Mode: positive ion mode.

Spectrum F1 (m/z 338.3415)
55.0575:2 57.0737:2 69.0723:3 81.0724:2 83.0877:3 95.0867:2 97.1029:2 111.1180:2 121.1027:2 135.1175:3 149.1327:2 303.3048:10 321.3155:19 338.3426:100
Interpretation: The ion is C22H44NO+. Class: Fatty Acyls. Estimated probability 1.00. tR 273 s.
Peak formulas, by exact mass: 111.1180 = C8H15+; 135.1175 = C10H15+; 149.1327 = C11H17+; 303.3048 = C22H39+; 321.3155 = C22H41O+; 338.3426 = C22H44NO+ (precursor)

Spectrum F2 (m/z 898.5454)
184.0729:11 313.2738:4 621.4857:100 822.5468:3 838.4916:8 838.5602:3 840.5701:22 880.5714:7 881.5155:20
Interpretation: Level 3: PI 38:7 | C47H77O13P | [M+NH4]+. tR 279 s.
Peak formulas, by exact mass: 838.4916 = C44H73NO12P+; 881.5155 = C47H78O13P+

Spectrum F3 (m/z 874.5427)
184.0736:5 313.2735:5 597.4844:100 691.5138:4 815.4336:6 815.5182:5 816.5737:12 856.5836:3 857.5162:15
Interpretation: Level 3: PI 36:5 | C45H77O13P | [M+NH4]+. Sum composition; the individual chains are not resolved. tR 285 s.
Peak formulas, by exact mass: 313.2735 = C19H37O3+; 597.4844 = C32H70O7P+; 857.5162 = C45H78O13P+

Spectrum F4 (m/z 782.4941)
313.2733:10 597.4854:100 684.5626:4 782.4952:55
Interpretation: Lipid: PS 36:5 (C42H72NO10P, [M+H]+). tR 287 s.
Peak formulas, by exact mass: 313.2733 = C19H37O3+; 782.4952 = C42H73NO10P+ (precursor)

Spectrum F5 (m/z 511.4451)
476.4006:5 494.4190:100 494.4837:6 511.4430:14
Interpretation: Ion formula probably C30H59N2O4+. Estimated probability 0.74. tR 289 s.
Peak formulas, by exact mass: 494.4190 = C30H56NO4+; 511.4430 = C30H59N2O4+ (precursor)

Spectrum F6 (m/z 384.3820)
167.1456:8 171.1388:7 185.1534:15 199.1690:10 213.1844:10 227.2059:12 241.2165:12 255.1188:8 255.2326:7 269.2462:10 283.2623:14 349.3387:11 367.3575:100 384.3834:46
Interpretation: The ion is C24H50NO2+. Class: Fatty Acyls. Estimated probability 0.99. tR 291 s.
Peak formulas, by exact mass: 171.1388 = C10H19O2+; 185.1534 = C11H21O2+; 199.1690 = C12H23O2+; 213.1844 = C13H25O2+; 241.2165 = C15H29O2+; 255.2326 = C16H31O2+; 269.2462 = C17H33O2+; 283.2623 = C18H35O2+; 367.3575 = C24H47O2+; 384.3834 = C24H50NO2+ (precursor)

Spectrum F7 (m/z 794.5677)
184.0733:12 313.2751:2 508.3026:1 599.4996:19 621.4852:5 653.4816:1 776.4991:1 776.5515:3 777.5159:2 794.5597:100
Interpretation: No confident match or formula. tR 302 s.

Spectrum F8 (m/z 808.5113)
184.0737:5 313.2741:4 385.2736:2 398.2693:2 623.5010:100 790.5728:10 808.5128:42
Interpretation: Level 3: PS 38:6 | C44H74NO10P | [M+H]+. tR 303 s.

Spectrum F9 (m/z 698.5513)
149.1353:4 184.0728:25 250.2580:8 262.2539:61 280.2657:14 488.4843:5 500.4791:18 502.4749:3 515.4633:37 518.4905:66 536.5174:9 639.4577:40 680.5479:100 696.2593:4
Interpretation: C40H76NO8+; most likely C40H75NO8 as [M+H]+. No structure assigned. Class: Sphingolipids. Estimated probability 0.94. tR 304 s.
Peak formulas, by exact mass: 262.2539 = C18H32N+; 488.4843 = C33H62NO+; 680.5479 = C40H74NO7+

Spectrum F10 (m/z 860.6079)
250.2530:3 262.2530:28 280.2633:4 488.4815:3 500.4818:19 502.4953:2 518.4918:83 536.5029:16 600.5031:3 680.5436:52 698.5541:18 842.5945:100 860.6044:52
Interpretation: C46H85NO13, seen as [M+H]+: Hex2Cer 18:2;O2/16:0. tR 308 s.
Peak formulas, by exact mass: 250.2530 = C17H32N+; 262.2530 = C18H32N+; 280.2633 = C18H34NO+; 488.4815 = C33H62NO+; 500.4818 = C34H62NO+; 518.4918 = C34H64NO2+; 536.5029 = C34H66NO3+; 860.6044 = C46H86NO13+ (precursor)

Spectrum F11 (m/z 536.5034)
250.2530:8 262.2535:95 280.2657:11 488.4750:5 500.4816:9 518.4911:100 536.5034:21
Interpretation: The ion is C34H66NO3+. Class: Sphingolipids. Estimated probability 1.00. tR 309 s.
Peak formulas, by exact mass: 250.2530 = C17H32N+; 262.2535 = C18H32N+; 500.4816 = C34H62NO+; 518.4911 = C34H64NO2+; 536.5034 = C34H66NO3+ (precursor)

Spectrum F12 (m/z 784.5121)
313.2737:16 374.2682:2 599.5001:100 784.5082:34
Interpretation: Lipid: PS 36:4 (C42H74NO10P, [M+H]+). tR 310 s.
Peak formulas, by exact mass: 313.2737 = C19H37O3+; 784.5082 = C42H75NO10P+ (precursor)

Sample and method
Organism: Mus musculus
Study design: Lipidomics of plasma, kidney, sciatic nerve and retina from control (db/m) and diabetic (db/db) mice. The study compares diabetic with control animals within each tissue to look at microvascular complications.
Enos background: +/+
Health: control
Genotype: db/m
Material: kidney
Title: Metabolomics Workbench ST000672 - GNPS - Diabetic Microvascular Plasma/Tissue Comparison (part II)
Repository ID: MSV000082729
